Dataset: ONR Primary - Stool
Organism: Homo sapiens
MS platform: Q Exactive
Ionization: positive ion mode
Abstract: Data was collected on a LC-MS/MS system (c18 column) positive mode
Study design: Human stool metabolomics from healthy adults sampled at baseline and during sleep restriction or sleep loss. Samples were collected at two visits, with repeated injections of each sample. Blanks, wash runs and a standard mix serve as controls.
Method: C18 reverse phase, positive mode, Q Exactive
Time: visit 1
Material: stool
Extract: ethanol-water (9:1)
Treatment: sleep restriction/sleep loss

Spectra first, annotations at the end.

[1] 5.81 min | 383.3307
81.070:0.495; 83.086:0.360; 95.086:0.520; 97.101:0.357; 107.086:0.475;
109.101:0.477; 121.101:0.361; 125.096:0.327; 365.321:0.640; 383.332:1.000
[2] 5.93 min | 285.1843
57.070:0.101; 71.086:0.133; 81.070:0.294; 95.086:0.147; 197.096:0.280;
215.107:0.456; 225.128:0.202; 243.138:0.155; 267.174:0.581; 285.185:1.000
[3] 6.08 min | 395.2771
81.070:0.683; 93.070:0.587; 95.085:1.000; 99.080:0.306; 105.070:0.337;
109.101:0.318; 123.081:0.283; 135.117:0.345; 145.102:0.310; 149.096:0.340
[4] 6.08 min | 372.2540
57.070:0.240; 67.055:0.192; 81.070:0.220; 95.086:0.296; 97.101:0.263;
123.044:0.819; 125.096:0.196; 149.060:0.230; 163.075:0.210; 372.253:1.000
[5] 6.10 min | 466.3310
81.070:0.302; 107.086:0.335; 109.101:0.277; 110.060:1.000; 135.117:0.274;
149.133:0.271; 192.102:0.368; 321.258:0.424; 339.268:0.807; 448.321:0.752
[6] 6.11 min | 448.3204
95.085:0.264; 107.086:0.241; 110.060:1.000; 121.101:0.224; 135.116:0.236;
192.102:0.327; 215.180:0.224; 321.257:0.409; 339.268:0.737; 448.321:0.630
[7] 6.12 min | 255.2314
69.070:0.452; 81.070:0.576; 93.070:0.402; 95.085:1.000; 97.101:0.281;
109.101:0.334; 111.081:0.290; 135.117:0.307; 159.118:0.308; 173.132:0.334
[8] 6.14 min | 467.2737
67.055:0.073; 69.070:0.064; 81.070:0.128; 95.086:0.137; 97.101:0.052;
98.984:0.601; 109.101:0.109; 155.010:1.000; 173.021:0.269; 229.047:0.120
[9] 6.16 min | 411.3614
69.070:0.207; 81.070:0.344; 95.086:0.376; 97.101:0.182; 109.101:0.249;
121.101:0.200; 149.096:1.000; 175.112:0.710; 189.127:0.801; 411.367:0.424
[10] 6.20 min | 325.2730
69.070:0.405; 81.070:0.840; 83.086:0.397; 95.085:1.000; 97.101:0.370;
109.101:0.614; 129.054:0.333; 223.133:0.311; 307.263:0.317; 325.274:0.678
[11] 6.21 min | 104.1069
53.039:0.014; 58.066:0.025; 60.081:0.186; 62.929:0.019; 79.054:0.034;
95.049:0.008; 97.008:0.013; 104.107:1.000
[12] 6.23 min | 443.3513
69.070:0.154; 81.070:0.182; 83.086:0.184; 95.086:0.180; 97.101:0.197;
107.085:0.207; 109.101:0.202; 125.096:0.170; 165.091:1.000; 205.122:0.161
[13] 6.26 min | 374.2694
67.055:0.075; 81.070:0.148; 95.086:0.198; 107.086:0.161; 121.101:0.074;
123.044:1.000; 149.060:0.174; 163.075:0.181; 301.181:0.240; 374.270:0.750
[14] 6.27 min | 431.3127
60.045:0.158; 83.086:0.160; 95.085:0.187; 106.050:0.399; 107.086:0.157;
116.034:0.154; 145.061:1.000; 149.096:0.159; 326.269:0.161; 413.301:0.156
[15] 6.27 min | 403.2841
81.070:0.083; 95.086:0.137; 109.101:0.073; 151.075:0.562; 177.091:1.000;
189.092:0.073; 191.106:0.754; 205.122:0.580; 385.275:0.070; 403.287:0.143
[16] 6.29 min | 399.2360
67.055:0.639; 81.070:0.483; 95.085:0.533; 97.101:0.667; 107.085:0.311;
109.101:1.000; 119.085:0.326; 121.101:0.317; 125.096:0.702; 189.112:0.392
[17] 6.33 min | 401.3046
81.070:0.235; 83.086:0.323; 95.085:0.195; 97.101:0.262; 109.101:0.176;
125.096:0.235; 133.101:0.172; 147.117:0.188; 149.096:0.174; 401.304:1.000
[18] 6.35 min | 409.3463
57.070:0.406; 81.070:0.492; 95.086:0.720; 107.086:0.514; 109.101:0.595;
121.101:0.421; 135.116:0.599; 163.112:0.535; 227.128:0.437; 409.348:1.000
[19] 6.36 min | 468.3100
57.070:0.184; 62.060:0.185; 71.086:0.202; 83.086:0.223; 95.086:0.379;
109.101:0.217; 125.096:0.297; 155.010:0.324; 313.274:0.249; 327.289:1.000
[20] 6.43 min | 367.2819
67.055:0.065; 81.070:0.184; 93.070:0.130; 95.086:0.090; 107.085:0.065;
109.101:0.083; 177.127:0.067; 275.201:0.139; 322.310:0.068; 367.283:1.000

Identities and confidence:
1 (383.3307): Ion formula C27H43O+; adduct and structure open. Likely class: Steroids and steroid derivatives.
Peak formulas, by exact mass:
  m/z 383.332 precursor
  m/z 365.321 C27H41+ loss of H2O
  m/z 125.096 C8H13O+
  m/z 121.101 C9H13+
  m/z 109.101 C8H13+
  m/z 107.086 C8H11+
  m/z 97.101 C7H13+
  m/z 95.086 C7H11+
  m/z 83.086 C6H11+
  m/z 81.070 C6H9+
2 (285.1843): Ion formula C19H25O2+; adduct and structure open. Possibly formed in the source.
Peak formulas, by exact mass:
  m/z 285.185 precursor
  m/z 267.174 C19H23O+ loss of H2O
  m/z 243.138 C16H19O2+ loss of C3H6
  m/z 225.128 C16H17O+ loss of C3H8O
  m/z 215.107 C14H15O2+ loss of C5H10
  m/z 197.096 C14H13O+ loss of C5H12O
  m/z 95.086 C7H11+
  m/z 81.070 C6H9+
  m/z 71.086 C5H11+
  m/z 57.070 C4H9+
3 (395.2771): Not annotated.
4 (372.2540): C23H34NO3+; most likely C23H33NO3 as [M+H]+. No structure assigned.
Ranked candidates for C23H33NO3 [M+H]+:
  0.18 CC(C)CNC(=O)C=CC=CCCCCCCC=Cc1ccc(O)c(O)c1 (in silico)
  0.03 CC(C)CNC(=O)C=CCCCCCCCC=Cc1ccc2c(c1)OCO2
  0.79 not listed
Peak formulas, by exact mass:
  m/z 372.253 precursor
  m/z 163.075 C10H11O2+
  m/z 149.060 C9H9O2+
  m/z 125.096 C8H13O+
  m/z 123.044 C7H7O2+
  m/z 97.101 C7H13+
  m/z 95.086 C7H11+
  m/z 81.070 C6H9+
  m/z 67.055 C5H7+
  m/z 57.070 C4H9+
5 (466.3310): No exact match. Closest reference: Phe-DCA, CC(CCC(=O)NC(Cc1ccccc1)C(=O)O)C1CCC2C3CCC4CC(O)CCC4(C)C3CC(O)C12C ([M+H-H2O]+ 522.3578), shifted by -56.0262 (-C3H4O). (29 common, 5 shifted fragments) That gives C30H44NO3+. Treat the relationship as a lead only.
Peak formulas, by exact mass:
  m/z 448.321 C30H42NO2+ loss of H2O
  m/z 339.268 C24H35O+
  m/z 321.258 C24H33+
  m/z 192.102 C11H14NO2+
  m/z 149.133 C11H17+
  m/z 135.117 C10H15+
  m/z 110.060 C6H8NO+
  m/z 109.101 C8H13+
  m/z 107.086 C8H11+
6 (448.3204): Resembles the [M+H-2H2O]+ spectrum of Phe-DCA (CC(CCC(=O)NC(Cc1ccccc1)C(=O)O)C1CCC2C3CCC4CC(O)CCC4(C)C3CC(O)C12C, m/z 504.3472); the precursor differs by -C3H4O. 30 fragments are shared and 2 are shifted. That gives C30H42NO2+. The link is tentative. Possibly an in-source product of 5.
Peak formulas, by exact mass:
  m/z 448.321 precursor
  m/z 339.268 C24H35O+
  m/z 321.257 C24H33+
  m/z 215.180 C16H23+
  m/z 192.102 C11H14NO2+
  m/z 135.116 C10H15+
  m/z 121.101 C9H13+
  m/z 110.060 C6H8NO+
  m/z 107.086 C8H11+
  m/z 95.085 C7H11+
7 (255.2314): Ion formula C16H31O2+; adduct and structure open.
Peak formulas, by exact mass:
  m/z 135.117 C10H15+
  m/z 111.081 C7H11O+
  m/z 109.101 C8H13+
  m/z 97.101 C7H13+
  m/z 95.085 C7H11+
  m/z 93.070 C7H9+
  m/z 81.070 C6H9+
  m/z 69.070 C5H9+
8 (467.2737): Ion formula C22H44O8P+; adduct and structure open. Likely class: Glycerophospholipids.
Peak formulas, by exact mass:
  m/z 229.047 C6H14O7P+
  m/z 173.021 C3H10O6P+
  m/z 155.010 C3H8O5P+
  m/z 109.101 C8H13+
  m/z 98.984 H4O4P+
  m/z 97.101 C7H13+
  m/z 95.086 C7H11+
  m/z 81.070 C6H9+
  m/z 69.070 C5H9+
  m/z 67.055 C5H7+
9 (411.3614): Ion formula C29H47O+; adduct and structure open. Likely class: Prenol lipids.
Peak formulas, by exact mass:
  m/z 189.127 C13H17O+
  m/z 175.112 C12H15O+
  m/z 149.096 C10H13O+
  m/z 121.101 C9H13+
  m/z 109.101 C8H13+
  m/z 97.101 C7H13+
  m/z 95.086 C7H11+
  m/z 81.070 C6H9+
  m/z 69.070 C5H9+
10 (325.2730): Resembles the [M+H-H2O]+ spectrum of FA 16:1 (m/z 237.2213); the precursor differs by +C4H8O2. (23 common, 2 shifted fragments) That gives C20H37O3+. The formula is firmer than the structure.
Peak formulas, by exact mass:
  m/z 325.274 precursor
  m/z 307.263 C20H35O2+ loss of H2O
  m/z 109.101 C8H13+
  m/z 97.101 C7H13+
  m/z 95.085 C7H11+
  m/z 83.086 C6H11+
  m/z 81.070 C6H9+
  m/z 69.070 C5H9+
11 (104.1069): [M]+ of C5H14NO: Choline, C[N+](C)(C)CCO. Likely class: Organonitrogen compounds.
Ranked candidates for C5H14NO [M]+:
  0.92 Choline, C[N+](C)(C)CCO
  0.08 not listed
Peak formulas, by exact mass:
  m/z 104.107 precursor
  m/z 60.081 C3H10N+ protonated trimethylamine
  m/z 58.066 C3H8N+ dimethyliminium
  m/z 53.039 C4H5+ loss of CH9NO
12 (443.3513): Ion formula C29H47O3+; adduct and structure open. Likely class: Prenol lipids.
Peak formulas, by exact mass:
  m/z 205.122 C13H17O2+
  m/z 165.091 C10H13O2+
  m/z 125.096 C8H13O+
  m/z 109.101 C8H13+
  m/z 107.085 C8H11+
  m/z 97.101 C7H13+
  m/z 95.086 C7H11+
  m/z 83.086 C6H11+
  m/z 81.070 C6H9+
  m/z 69.070 C5H9+
13 (374.2694): Ion formula C23H36NO3+; adduct and structure open. Likely class: Phenols.
Peak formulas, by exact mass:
  m/z 374.270 precursor
  m/z 301.181 C19H25O3+ loss of C4H11N
  m/z 163.075 C10H11O2+
  m/z 149.060 C9H9O2+
  m/z 123.044 C7H7O2+
  m/z 121.101 C9H13+
  m/z 107.086 C8H11+
  m/z 95.086 C7H11+
  m/z 81.070 C6H9+
  m/z 67.055 C5H7+
14 (431.3127): C22H43N2O6+; most likely C22H42N2O6 as [M+H]+. No structure assigned. Likely class: Carboxylic acids and derivatives.
Ranked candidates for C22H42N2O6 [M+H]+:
  0.30 N-3-hydroxy-13-methyl-hexadecanoyl glycyl-serine, CC(C)CCCCCCCCCCCC(O)CC(=O)NCC(=O)NC(CO)C(=O)O
  0.03 CCCCCCCCCCCCCCC(O)CC(=O)NCC(=O)NC(CO)C(=O)O (in silico)
  0.03 CCCC(C)CCCCCCCCCC(O)CC(=O)NCC(=O)NC(CO)C(=O)O
  0.64 not listed
Peak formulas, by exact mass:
  m/z 413.301 C22H41N2O5+ loss of H2O
  m/z 326.269 C19H36NO3+
  m/z 149.096 C10H13O+
  m/z 145.061 C5H9N2O3+
  m/z 116.034 C4H6NO3+
  m/z 107.086 C8H11+
  m/z 106.050 C3H8NO3+
  m/z 95.085 C7H11+
  m/z 83.086 C6H11+
  m/z 60.045 C2H6NO+
15 (403.2841): Ion formula C25H39O4+; adduct and structure open.
Peak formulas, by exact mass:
  m/z 403.287 precursor
  m/z 385.275 C25H37O3+ loss of H2O
  m/z 205.122 C13H17O2+
  m/z 191.106 C12H15O2+
  m/z 189.092 C12H13O2+
  m/z 177.091 C11H13O2+
  m/z 151.075 C9H11O2+
  m/z 109.101 C8H13+
  m/z 95.086 C7H11+
  m/z 81.070 C6H9+
16 (399.2360): Ion C21H35O7+; neutral C21H34O7, RDBE 5; structure open.
Peak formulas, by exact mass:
  m/z 189.112 C9H17O4+
  m/z 125.096 C8H13O+
  m/z 121.101 C9H13+
  m/z 119.085 C9H11+
  m/z 109.101 C8H13+
  m/z 107.085 C8H11+
  m/z 97.101 C7H13+
  m/z 95.085 C7H11+
  m/z 81.070 C6H9+
  m/z 67.055 C5H7+
17 (401.3046): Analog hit: Ergosterol peroxide | CC(C)C(C)C=CC(C)C1CCC2C1(C)CCC1C23C=CC2(CC(O)CCC12C)OO3 | [M+H]+ | delta -28.0313 | -C2H4. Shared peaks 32, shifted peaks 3. That gives C26H40O3 ([M+H]+). The scaffold is a hypothesis.
Peak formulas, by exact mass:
  m/z 401.304 precursor
  m/z 149.096 C10H13O+
  m/z 147.117 C11H15+
  m/z 133.101 C10H13+
  m/z 109.101 C8H13+
  m/z 97.101 C7H13+
  m/z 95.085 C7H11+
  m/z 83.086 C6H11+
  m/z 81.070 C6H9+
18 (409.3463): Ion formula C29H45O+; adduct and structure open.
Peak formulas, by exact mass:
  m/z 409.348 precursor
  m/z 163.112 C11H15O+
  m/z 135.116 C10H15+
  m/z 121.101 C9H13+
  m/z 109.101 C8H13+
  m/z 107.086 C8H11+
  m/z 95.086 C7H11+
  m/z 81.070 C6H9+
  m/z 57.070 C4H9+
19 (468.3100): Level 3: LPE 17:0 | C22H46NO7P | [M+H]+.
Peak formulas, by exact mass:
  m/z 327.289 C20H39O3+
  m/z 313.274 C19H37O3+
  m/z 155.010 C3H8O5P+
  m/z 125.096 C8H13O+
  m/z 109.101 C8H13+
  m/z 95.086 C7H11+
  m/z 83.086 C6H11+
  m/z 71.086 C5H11+
  m/z 62.060 C2H8NO+
  m/z 57.070 C4H9+
20 (367.2819): Formula only (level 4): ion C22H39O4+; adduct uncertain.
Peak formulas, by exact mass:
  m/z 367.283 precursor
  m/z 177.127 C12H17O+
  m/z 109.101 C8H13+
  m/z 107.085 C8H11+
  m/z 95.086 C7H11+
  m/z 93.070 C7H9+
  m/z 81.070 C6H9+
  m/z 67.055 C5H7+
